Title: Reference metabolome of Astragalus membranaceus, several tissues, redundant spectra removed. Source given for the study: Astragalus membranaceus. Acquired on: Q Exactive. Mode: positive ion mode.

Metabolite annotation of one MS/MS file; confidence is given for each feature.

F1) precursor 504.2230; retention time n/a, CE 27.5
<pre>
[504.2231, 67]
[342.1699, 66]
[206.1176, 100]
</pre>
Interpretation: The ion is C26H34NO9+. Confidence 0.93.
Annotated peaks: 206.1176 = C12H16NO2+ | 342.1699 = C20H24NO4+ | 504.2231 = C26H34NO9+ precursor

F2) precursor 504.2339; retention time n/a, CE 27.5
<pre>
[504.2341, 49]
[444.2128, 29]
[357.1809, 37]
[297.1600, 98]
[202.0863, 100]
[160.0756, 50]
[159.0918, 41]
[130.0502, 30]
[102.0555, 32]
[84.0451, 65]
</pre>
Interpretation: C25H34N3O8+; most likely C25H33N3O8 as [M+H]+. No structure assigned. Confidence 0.99.
Annotated peaks: 84.0451 = C4H6NO+ | 102.0555 = C4H8NO2+ | 130.0502 = C5H8NO3+ | 159.0918 = C10H11N2+ | 160.0756 = C10H10NO+ | 202.0863 = C12H12NO2+ | 297.1600 = C18H21N2O2+ | 357.1809 = C20H25N2O4+ | 444.2128 = C23H30N3O6+ loss of C2H4O2 | 504.2341 = C25H34N3O8+ precursor
Chance of each structure for C25H33N3O8 [M+H]+: COC(=O)C(Cc1c[nH]c2ccccc12)NC(=O)CCCCCCC(=O)NC(CCC(=O)O)C(=O)O (in silico) 0.19 | other 0.81

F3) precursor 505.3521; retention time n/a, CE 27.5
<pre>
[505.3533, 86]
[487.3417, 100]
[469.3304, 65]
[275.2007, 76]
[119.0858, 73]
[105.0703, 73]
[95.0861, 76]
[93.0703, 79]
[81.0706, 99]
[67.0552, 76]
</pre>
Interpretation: The ion is C30H49O6+. Confidence 1.00.
Annotated peaks: 67.0552 = C5H7+ | 81.0706 = C6H9+ | 93.0703 = C7H9+ | 95.0861 = C7H11+ | 105.0703 = C8H9+ | 119.0858 = C9H11+ | 275.2007 = C18H27O2+ | 469.3304 = C30H45O4+ loss of 2 H2O | 487.3417 = C30H47O5+ loss of H2O | 505.3533 = C30H49O6+ precursor

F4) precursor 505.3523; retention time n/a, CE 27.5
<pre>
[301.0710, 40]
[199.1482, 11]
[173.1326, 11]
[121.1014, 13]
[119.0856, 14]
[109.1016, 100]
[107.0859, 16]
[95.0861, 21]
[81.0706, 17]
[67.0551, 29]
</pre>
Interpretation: The ion is C30H49O6+. Confidence 1.00.
Annotated peaks: 67.0551 = C5H7+ | 81.0706 = C6H9+ | 95.0861 = C7H11+ | 107.0859 = C8H11+ | 109.1016 = C8H13+ | 119.0856 = C9H11+ | 121.1014 = C9H13+ | 173.1326 = C13H17+ | 199.1482 = C15H19+

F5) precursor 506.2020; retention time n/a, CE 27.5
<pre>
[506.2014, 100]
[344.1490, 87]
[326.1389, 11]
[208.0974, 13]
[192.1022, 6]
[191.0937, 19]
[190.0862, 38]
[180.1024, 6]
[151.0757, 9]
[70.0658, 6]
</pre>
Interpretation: C25H32NO10+; most likely C25H31NO10 as [M+H]+. No structure assigned. Confidence 0.99.
Annotated peaks: 70.0658 = C4H8N+ | 151.0757 = C9H11O2+ | 180.1024 = C10H14NO2+ | 190.0862 = C11H12NO2+ | 191.0937 = C11H13NO2+• | 192.1022 = C11H14NO2+ | 208.0974 = C11H14NO3+ | 326.1389 = C19H20NO4+ | 344.1490 = C19H22NO5+ | 506.2014 = C25H32NO10+ precursor

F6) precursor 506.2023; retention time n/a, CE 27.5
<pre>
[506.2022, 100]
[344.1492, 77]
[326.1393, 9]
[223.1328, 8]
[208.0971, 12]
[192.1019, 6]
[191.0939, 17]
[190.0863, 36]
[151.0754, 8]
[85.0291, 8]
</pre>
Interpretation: C25H32NO10+; most likely C25H31NO10 as [M+H]+. No structure assigned. Confidence 0.97.
Annotated peaks: 85.0291 = C4H5O2+ | 151.0754 = C9H11O2+ | 190.0863 = C11H12NO2+ | 191.0939 = C11H13NO2+• | 192.1019 = C11H14NO2+ | 208.0971 = C11H14NO3+ | 223.1328 = C13H19O3+ | 326.1393 = C19H20NO4+ | 344.1492 = C19H22NO5+ | 506.2022 = C25H32NO10+ precursor

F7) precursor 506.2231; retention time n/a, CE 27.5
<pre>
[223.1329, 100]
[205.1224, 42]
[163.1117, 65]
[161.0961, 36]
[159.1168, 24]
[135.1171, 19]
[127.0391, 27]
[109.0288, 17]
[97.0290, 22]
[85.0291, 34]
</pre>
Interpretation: C22H36NO12+; most likely C22H32O12 as [M+NH4]+. No structure assigned. Confidence 0.96.
Annotated peaks: 85.0291 = C4H5O2+ | 97.0290 = C5H5O2+ | 109.0288 = C6H5O2+ | 127.0391 = C6H7O3+ | 135.1171 = C10H15+ | 159.1168 = C12H15+ | 161.0961 = C11H13O+ | 163.1117 = C11H15O+ | 205.1224 = C13H17O2+ | 223.1329 = C13H19O3+

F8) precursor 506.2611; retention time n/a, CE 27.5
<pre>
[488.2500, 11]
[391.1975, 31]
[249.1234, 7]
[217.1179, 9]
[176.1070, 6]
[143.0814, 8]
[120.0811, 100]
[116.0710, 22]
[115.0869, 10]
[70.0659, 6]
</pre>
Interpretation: C24H36N5O7+; most likely C24H35N5O7 as [M+H]+. No structure assigned. Confidence 0.99.
Annotated peaks: 70.0659 = C4H8N+ | 115.0869 = C5H11N2O+ | 116.0710 = C5H10NO2+ | 120.0811 = C8H10N+ | 143.0814 = C6H11N2O2+ | 176.1070 = C11H14NO+ | 217.1179 = C9H17N2O4+ | 249.1234 = C13H17N2O3+ | 391.1975 = C19H27N4O5+ | 488.2500 = C24H34N5O6+ loss of H2O
Chance of each structure for C24H35N5O7 [M+H]+: CC(N)C(=O)NC(C)C(=O)NC(Cc1ccccc1)C(=O)NC(C(=O)N1CCCC1C(=O)O)C(C)O (in silico) 0.16 | other 0.84

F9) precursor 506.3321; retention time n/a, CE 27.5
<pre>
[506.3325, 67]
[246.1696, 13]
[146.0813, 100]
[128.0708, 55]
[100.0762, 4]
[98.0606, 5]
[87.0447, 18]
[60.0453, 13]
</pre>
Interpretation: Tentative composition C25H48NO9+. Confidence 0.66.
Annotated peaks: 60.0453 = C2H6NO+ | 87.0447 = C4H7O2+ | 98.0606 = C5H8NO+ | 100.0762 = C5H10NO+ | 128.0708 = C6H10NO2+ | 146.0813 = C6H12NO3+ | 246.1696 = C12H24NO4+ | 506.3325 = C25H48NO9+ precursor

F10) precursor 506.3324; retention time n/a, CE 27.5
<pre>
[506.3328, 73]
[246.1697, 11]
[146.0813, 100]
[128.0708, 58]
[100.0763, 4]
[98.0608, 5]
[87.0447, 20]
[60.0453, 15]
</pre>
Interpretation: Tentative composition C25H48NO9+. Confidence 0.66.
Annotated peaks: 60.0453 = C2H6NO+ | 87.0447 = C4H7O2+ | 98.0608 = C5H8NO+ | 100.0763 = C5H10NO+ | 128.0708 = C6H10NO2+ | 146.0813 = C6H12NO3+ | 246.1697 = C12H24NO4+ | 506.3328 = C25H48NO9+ precursor

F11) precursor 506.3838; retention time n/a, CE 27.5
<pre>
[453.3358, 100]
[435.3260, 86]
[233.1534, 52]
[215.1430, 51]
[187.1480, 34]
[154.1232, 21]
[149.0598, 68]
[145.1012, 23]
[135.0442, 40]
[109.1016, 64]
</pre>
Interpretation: The ion is C30H52NO5+. Confidence 0.99.
Annotated peaks: 109.1016 = C8H13+ | 135.0442 = C8H7O2+ | 145.1012 = C11H13+ | 149.0598 = C9H9O2+ | 154.1232 = C9H16NO+ | 187.1480 = C14H19+ | 215.1430 = C15H19O+ | 233.1534 = C15H21O2+ | 435.3260 = C30H43O2+ loss of H9NO3 | 453.3358 = C30H45O3+ loss of 2 H2O + NH3

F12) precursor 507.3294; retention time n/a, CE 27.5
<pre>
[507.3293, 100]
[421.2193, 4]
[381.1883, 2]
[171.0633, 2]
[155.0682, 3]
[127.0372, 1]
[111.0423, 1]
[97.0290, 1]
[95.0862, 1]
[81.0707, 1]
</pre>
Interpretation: C27H48NaO7+; most likely C27H48O7 as [M+Na]+. No structure assigned. Class: Benzene and substituted derivatives. Confidence 0.96.
Annotated peaks: 81.0707 = C6H9+ | 95.0862 = C7H11+ | 97.0290 = C5H5O2+ | 111.0423 = C4H8NaO2+ | 127.0372 = C4H8NaO3+ | 155.0682 = C6H12NaO3+ | 171.0633 = C6H12NaO4+ | 381.1883 = C18H30NaO7+ | 421.2193 = C21H34NaO7+ loss of C6H14 | 507.3293 = C27H48NaO7+ precursor
Chance of each structure for C27H48O7 [M+Na]+: CCCCCCC(C)(C)c1ccc(OCCOCCOCCOCCOCCOCCO)cc1 0.39 | CCC(C)(C)CC(C)(C)c1ccc(OCCOCCOCCOCCOCCOCCO)cc1 (in silico) 0.03 | other 0.58

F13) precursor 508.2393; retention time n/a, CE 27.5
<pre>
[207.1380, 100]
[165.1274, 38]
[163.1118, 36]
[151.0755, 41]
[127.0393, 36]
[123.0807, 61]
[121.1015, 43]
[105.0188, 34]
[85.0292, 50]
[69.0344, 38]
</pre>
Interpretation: C22H38NO12+; most likely C22H34O12 as [M+NH4]+. No structure assigned. Confidence 0.96.
Annotated peaks: 69.0344 = C4H5O+ | 85.0292 = C4H5O2+ | 105.0188 = C3H5O4+ | 121.1015 = C9H13+ | 123.0807 = C8H11O+ | 127.0393 = C6H7O3+ | 151.0755 = C9H11O2+ | 163.1118 = C11H15O+ | 165.1274 = C11H17O+ | 207.1380 = C13H19O2+

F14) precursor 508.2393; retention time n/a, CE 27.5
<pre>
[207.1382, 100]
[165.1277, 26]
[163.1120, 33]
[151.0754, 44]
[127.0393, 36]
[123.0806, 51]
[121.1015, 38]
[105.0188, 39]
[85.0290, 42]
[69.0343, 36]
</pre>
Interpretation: The ion is C22H38NO12+. Confidence 0.97.
Annotated peaks: 69.0343 = C4H5O+ | 85.0290 = C4H5O2+ | 105.0188 = C3H5O4+ | 121.1015 = C9H13+ | 123.0806 = C8H11O+ | 127.0393 = C6H7O3+ | 151.0754 = C9H11O2+ | 163.1120 = C11H15O+ | 165.1277 = C11H17O+ | 207.1382 = C13H19O2+

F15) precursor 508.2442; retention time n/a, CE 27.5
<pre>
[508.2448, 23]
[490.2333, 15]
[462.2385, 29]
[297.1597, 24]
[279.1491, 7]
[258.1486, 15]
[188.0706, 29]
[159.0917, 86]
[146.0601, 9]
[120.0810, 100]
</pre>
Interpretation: C28H34N3O6+; most likely C28H33N3O6 as [M+H]+. No structure assigned. Confidence 0.99.
Annotated peaks: 120.0810 = C8H10N+ | 146.0601 = C9H8NO+ | 159.0917 = C10H11N2+ | 188.0706 = C11H10NO2+ | 258.1486 = C16H20NO2+ | 279.1491 = C18H19N2O+ | 297.1597 = C18H21N2O2+ | 462.2385 = C27H32N3O4+ loss of CH2O2 | 490.2333 = C28H32N3O5+ loss of H2O | 508.2448 = C28H34N3O6+ precursor
Chance of each structure for C28H33N3O6 [M+H]+: O=C(CCCCCCC(=O)NC(Cc1c[nH]c2ccccc12)C(=O)O)NC(Cc1ccccc1)C(=O)O (in silico) 0.21 | other 0.79

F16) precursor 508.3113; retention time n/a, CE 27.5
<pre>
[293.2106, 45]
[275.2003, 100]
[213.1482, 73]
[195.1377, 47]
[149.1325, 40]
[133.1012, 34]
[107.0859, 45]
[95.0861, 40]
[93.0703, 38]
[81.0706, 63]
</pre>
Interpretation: C24H46NO10+; most likely C24H42O10 as [M+NH4]+. No structure assigned. Confidence 0.95.
Annotated peaks: 81.0706 = C6H9+ | 93.0703 = C7H9+ | 95.0861 = C7H11+ | 107.0859 = C8H11+ | 133.1012 = C10H13+ | 149.1325 = C11H17+ | 195.1377 = C12H19O2+ | 213.1482 = C12H21O3+ | 275.2003 = C18H27O2+

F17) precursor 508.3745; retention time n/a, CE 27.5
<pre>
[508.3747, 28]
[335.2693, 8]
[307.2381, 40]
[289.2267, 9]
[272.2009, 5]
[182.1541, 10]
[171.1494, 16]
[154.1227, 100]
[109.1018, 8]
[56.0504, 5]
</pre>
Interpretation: C28H50N3O5+; most likely C28H49N3O5 as [M+H]+. No structure assigned. Confidence 0.85.
Annotated peaks: 56.0504 = C3H6N+ | 109.1018 = C8H13+ | 154.1227 = C9H16NO+ | 171.1494 = C9H19N2O+ | 182.1541 = C11H20NO+ | 272.2009 = C18H26NO+ | 307.2381 = C18H31N2O2+ | 335.2693 = C20H35N2O2+ | 508.3747 = C28H50N3O5+ precursor

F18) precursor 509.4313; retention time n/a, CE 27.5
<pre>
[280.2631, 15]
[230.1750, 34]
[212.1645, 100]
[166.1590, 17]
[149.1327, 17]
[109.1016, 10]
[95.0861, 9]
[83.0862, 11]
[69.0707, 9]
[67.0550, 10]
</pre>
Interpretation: The ion is best explained as C30H57N2O4+.
Annotated peaks: 67.0550 = C5H7+ | 69.0707 = C5H9+ | 83.0862 = C6H11+ | 95.0861 = C7H11+ | 109.1016 = C8H13+ | 149.1327 = C11H17+ | 166.1590 = C11H20N+ | 212.1645 = C12H22NO2+ | 230.1750 = C12H24NO3+ | 280.2631 = C18H34NO+

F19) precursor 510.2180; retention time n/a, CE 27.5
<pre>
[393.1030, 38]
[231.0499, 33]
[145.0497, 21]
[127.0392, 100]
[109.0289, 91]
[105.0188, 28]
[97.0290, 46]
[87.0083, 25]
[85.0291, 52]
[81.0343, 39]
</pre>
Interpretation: C21H36NO13+; most likely C21H32O13 as [M+NH4]+. No structure assigned. Confidence 0.99.
Annotated peaks: 81.0343 = C5H5O+ | 85.0291 = C4H5O2+ | 87.0083 = C3H3O3+ | 97.0290 = C5H5O2+ | 105.0188 = C3H5O4+ | 109.0289 = C6H5O2+ | 127.0392 = C6H7O3+ | 145.0497 = C6H9O4+ | 231.0499 = C9H11O7+ | 393.1030 = C15H21O12+

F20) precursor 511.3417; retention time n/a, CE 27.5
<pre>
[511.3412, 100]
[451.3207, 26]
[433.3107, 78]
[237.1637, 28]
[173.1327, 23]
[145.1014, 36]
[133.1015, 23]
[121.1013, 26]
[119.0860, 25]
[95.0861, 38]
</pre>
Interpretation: The ion is C32H47O5+. Confidence 0.98.
Annotated peaks: 95.0861 = C7H11+ | 119.0860 = C9H11+ | 121.1013 = C9H13+ | 133.1015 = C10H13+ | 145.1014 = C11H13+ | 173.1327 = C13H17+ | 237.1637 = C18H21+ | 433.3107 = C30H41O2+ loss of C2H6O3 | 451.3207 = C30H43O3+ loss of C2H4O2 | 511.3412 = C32H47O5+ precursor

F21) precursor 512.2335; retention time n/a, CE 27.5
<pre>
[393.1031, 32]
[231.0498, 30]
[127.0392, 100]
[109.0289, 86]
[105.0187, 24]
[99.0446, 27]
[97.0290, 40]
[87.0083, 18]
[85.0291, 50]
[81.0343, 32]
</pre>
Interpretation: C21H38NO13+; most likely C21H34O13 as [M+NH4]+. No structure assigned. Confidence 0.98.
Annotated peaks: 81.0343 = C5H5O+ | 85.0291 = C4H5O2+ | 87.0083 = C3H3O3+ | 97.0290 = C5H5O2+ | 99.0446 = C5H7O2+ | 105.0187 = C3H5O4+ | 109.0289 = C6H5O2+ | 127.0392 = C6H7O3+ | 231.0498 = C9H11O7+

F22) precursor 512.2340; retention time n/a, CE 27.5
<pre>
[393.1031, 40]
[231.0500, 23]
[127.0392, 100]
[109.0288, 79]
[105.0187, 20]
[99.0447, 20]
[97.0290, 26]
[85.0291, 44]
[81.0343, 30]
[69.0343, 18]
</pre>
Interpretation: C21H38NO13+; most likely C21H34O13 as [M+NH4]+. No structure assigned. Confidence 0.98.
Annotated peaks: 69.0343 = C4H5O+ | 81.0343 = C5H5O+ | 85.0291 = C4H5O2+ | 97.0290 = C5H5O2+ | 99.0447 = C5H7O2+ | 105.0187 = C3H5O4+ | 109.0288 = C6H5O2+ | 127.0392 = C6H7O3+ | 231.0500 = C9H11O7+

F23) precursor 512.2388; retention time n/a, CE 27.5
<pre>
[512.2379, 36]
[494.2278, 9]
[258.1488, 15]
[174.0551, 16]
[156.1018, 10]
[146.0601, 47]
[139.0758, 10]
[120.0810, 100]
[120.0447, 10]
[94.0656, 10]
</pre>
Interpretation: C27H34N3O7+; most likely C27H33N3O7 as [M+H]+. No structure assigned. Confidence 0.99.
Annotated peaks: 94.0656 = C6H8N+ | 120.0447 = C7H6NO+ | 120.0810 = C8H10N+ | 139.0758 = C8H11O2+ | 146.0601 = C9H8NO+ | 156.1018 = C8H14NO2+ | 174.0551 = C10H8NO2+ | 258.1488 = C16H20NO2+ | 494.2278 = C27H32N3O6+ loss of H2O | 512.2379 = C27H34N3O7+ precursor

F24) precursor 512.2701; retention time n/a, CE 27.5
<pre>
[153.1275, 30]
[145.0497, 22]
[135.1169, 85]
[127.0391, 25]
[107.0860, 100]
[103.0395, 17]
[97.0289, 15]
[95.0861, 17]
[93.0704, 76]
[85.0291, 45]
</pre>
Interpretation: C22H42NO12+; most likely C22H38O12 as [M+NH4]+. No structure assigned. Confidence 0.97.
Annotated peaks: 85.0291 = C4H5O2+ | 93.0704 = C7H9+ | 95.0861 = C7H11+ | 97.0289 = C5H5O2+ | 103.0395 = C4H7O3+ | 107.0860 = C8H11+ | 127.0391 = C6H7O3+ | 135.1169 = C10H15+ | 145.0497 = C6H9O4+ | 153.1275 = C10H17O+

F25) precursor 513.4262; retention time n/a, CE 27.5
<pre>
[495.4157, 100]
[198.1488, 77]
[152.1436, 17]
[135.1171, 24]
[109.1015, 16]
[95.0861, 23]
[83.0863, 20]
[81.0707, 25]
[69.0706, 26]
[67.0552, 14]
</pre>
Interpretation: The ion is C29H57N2O5+. Confidence 0.99.
Annotated peaks: 67.0552 = C5H7+ | 69.0706 = C5H9+ | 81.0707 = C6H9+ | 83.0863 = C6H11+ | 95.0861 = C7H11+ | 109.1015 = C8H13+ | 135.1171 = C10H15+ | 152.1436 = C10H18N+ | 198.1488 = C11H20NO2+ | 495.4157 = C29H55N2O4+ loss of H2O

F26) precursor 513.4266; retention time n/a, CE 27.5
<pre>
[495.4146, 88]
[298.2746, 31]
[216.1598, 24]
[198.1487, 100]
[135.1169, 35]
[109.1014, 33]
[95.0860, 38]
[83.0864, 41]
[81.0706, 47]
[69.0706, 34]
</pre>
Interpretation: The ion is C29H57N2O5+. Confidence 0.99.
Annotated peaks: 69.0706 = C5H9+ | 81.0706 = C6H9+ | 83.0864 = C6H11+ | 95.0860 = C7H11+ | 109.1014 = C8H13+ | 135.1169 = C10H15+ | 198.1487 = C11H20NO2+ | 216.1598 = C11H22NO3+ | 298.2746 = C18H36NO2+

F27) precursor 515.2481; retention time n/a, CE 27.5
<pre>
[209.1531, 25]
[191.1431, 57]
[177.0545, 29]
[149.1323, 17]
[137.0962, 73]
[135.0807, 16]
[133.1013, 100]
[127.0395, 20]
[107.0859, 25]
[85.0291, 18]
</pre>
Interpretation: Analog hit: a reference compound | CC1=C(C=CC(C)OC2OC(CO)C(O)C(O)C2OC2OCC(O)(CO)C2O)C(C)(C)CC(=O)C1 | [M+H]+ | delta +12.0000 | +C. Formula C25H38O11, [M+H]+. The scaffold is a hypothesis.
Annotated peaks: 85.0291 = C4H5O2+ | 107.0859 = C8H11+ | 133.1013 = C10H13+ | 135.0807 = C9H11O+ | 137.0962 = C9H13O+ | 149.1323 = C11H17+ | 191.1431 = C13H19O+ | 209.1531 = C13H21O2+

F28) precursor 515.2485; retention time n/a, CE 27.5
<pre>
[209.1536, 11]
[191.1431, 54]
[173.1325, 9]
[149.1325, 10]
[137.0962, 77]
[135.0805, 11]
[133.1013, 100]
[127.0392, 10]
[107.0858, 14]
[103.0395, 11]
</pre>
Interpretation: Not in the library, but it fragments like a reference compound (CC1=C(C=CC(C)OC2OC(CO)C(O)C(O)C2OC2OCC(O)(CO)C2O)C(C)(C)CC(=O)C1) offset by +12.0000 = +C. That gives C25H38O11 ([M+H]+). The formula is firmer than the structure.
Annotated peaks: 107.0858 = C8H11+ | 133.1013 = C10H13+ | 135.0805 = C9H11O+ | 137.0962 = C9H13O+ | 149.1325 = C11H17+ | 173.1325 = C13H17+ | 191.1431 = C13H19O+ | 209.1536 = C13H21O2+

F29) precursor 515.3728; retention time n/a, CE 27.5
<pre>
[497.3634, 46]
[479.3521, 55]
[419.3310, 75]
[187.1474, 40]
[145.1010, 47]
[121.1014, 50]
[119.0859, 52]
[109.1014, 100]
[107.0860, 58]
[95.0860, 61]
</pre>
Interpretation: C32H51O5+; most likely C32H50O5 as [M+H]+. No structure assigned. Confidence 0.89.
Annotated peaks: 95.0860 = C7H11+ | 107.0860 = C8H11+ | 109.1014 = C8H13+ | 119.0859 = C9H11+ | 121.1014 = C9H13+ | 145.1010 = C11H13+ | 419.3310 = C30H43O+ loss of C2H8O4 | 479.3521 = C32H47O3+ loss of 2 H2O | 497.3634 = C32H49O4+ loss of H2O

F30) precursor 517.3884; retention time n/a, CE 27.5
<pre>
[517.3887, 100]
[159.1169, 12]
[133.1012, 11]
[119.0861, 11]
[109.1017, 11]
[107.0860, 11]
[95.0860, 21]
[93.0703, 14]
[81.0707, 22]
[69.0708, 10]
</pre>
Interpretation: The ion is C32H53O5+. Confidence 0.98.
Annotated peaks: 69.0708 = C5H9+ | 81.0707 = C6H9+ | 93.0703 = C7H9+ | 95.0860 = C7H11+ | 107.0860 = C8H11+ | 109.1017 = C8H13+ | 119.0861 = C9H11+ | 133.1012 = C10H13+ | 159.1169 = C12H15+ | 517.3887 = C32H53O5+ precursor

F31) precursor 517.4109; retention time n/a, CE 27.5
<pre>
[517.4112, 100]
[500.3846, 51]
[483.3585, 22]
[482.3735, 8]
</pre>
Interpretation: C30H53N4O3+; most likely C30H52N4O3 as [M+H]+. No structure assigned. Confidence 0.70.
Annotated peaks: 482.3735 = C30H48N3O2+ loss of H2O + NH3 | 500.3846 = C30H50N3O3+ loss of NH3 | 517.4112 = C30H53N4O3+ precursor

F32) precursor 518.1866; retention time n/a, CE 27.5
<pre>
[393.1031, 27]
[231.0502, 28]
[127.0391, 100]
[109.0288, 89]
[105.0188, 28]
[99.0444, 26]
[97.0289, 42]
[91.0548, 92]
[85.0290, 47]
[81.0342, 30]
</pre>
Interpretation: C22H32NO13+; most likely C22H28O13 as [M+NH4]+. No structure assigned. Confidence 0.98.
Annotated peaks: 81.0342 = C5H5O+ | 85.0290 = C4H5O2+ | 91.0548 = C7H7+ | 97.0289 = C5H5O2+ | 99.0444 = C5H7O2+ | 105.0188 = C3H5O4+ | 109.0288 = C6H5O2+ | 127.0391 = C6H7O3+ | 231.0502 = C9H11O7+ | 393.1031 = C15H21O12+

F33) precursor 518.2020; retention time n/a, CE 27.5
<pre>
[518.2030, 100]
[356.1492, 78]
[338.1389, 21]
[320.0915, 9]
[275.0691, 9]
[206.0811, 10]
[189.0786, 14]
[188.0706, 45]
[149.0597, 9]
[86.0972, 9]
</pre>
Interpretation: C26H32NO10+; most likely C26H31NO10 as [M+H]+. No structure assigned. Confidence 0.96.
Annotated peaks: 86.0972 = C5H12N+ | 149.0597 = C9H9O2+ | 188.0706 = C11H10NO2+ | 189.0786 = C11H11NO2+• | 206.0811 = C11H12NO3+ | 338.1389 = C20H20NO4+ | 356.1492 = C20H22NO5+ | 518.2030 = C26H32NO10+ precursor

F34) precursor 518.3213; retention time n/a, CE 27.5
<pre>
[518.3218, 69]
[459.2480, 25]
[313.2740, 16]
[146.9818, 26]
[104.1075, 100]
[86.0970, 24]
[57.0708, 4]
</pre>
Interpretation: LPC 16:0, C24H50NO7P, [M+Na]+ (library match). Branching and the place of the chain on the backbone are not determined.
Annotated peaks: 57.0708 = C4H9+ | 86.0970 = C5H12N+ | 104.1075 = C5H14NO+ | 146.9818 = C2H5NaO4P+ | 313.2740 = C19H37O3+ | 459.2480 = C21H41NaO7P+ loss of C3H9N | 518.3218 = C24H50NNaO7P+ precursor

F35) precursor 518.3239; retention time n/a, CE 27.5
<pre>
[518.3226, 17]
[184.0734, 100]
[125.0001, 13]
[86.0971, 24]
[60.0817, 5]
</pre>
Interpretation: lysophosphatidylcholine; LPC 18:3; C26H48NO7P; [M+H]+. Double-bond position and branching are not determined.
Annotated peaks: 60.0817 = C3H10N+ | 86.0971 = C5H12N+ | 125.0001 = C2H6O4P+ | 184.0734 = C5H15NO4P+ | 518.3226 = C26H49NO7P+ precursor

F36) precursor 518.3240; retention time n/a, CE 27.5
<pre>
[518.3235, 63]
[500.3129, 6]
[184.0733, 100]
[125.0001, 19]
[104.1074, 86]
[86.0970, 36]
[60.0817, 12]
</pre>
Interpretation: lysophosphatidylcholine; LPC 18:3; C26H48NO7P; [M+H]+.
Annotated peaks: 60.0817 = C3H10N+ | 86.0970 = C5H12N+ | 104.1074 = C5H14NO+ | 125.0001 = C2H6O4P+ | 184.0733 = C5H15NO4P+ | 500.3129 = C26H47NO6P+ loss of H2O | 518.3235 = C26H49NO7P+ precursor

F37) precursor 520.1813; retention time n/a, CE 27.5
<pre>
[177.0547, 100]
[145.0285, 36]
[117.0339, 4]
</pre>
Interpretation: The ion is C25H30NO11+. Confidence 0.97.
Annotated peaks: 117.0339 = C8H5O+ | 145.0285 = C9H5O2+ | 177.0547 = C10H9O3+

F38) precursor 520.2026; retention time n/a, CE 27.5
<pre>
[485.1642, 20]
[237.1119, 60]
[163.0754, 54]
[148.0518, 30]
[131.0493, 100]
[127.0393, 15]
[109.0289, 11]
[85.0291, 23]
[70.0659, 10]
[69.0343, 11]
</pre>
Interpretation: C22H34NO13+; most likely C22H30O13 as [M+NH4]+. No structure assigned. Confidence 0.97.
Annotated peaks: 69.0343 = C4H5O+ | 85.0291 = C4H5O2+ | 109.0289 = C6H5O2+ | 127.0393 = C6H7O3+ | 131.0493 = C9H7O+ | 148.0518 = C9H8O2+• | 163.0754 = C10H11O2+ | 237.1119 = C13H17O4+
Chance of each structure for C22H30O13 [M+NH4]+: COc1cc(C=CCO)ccc1OC(CO)COC1OC(COC(=O)CC(=O)O)C(O)C(O)C1O (in silico) 0.15 | other 0.85
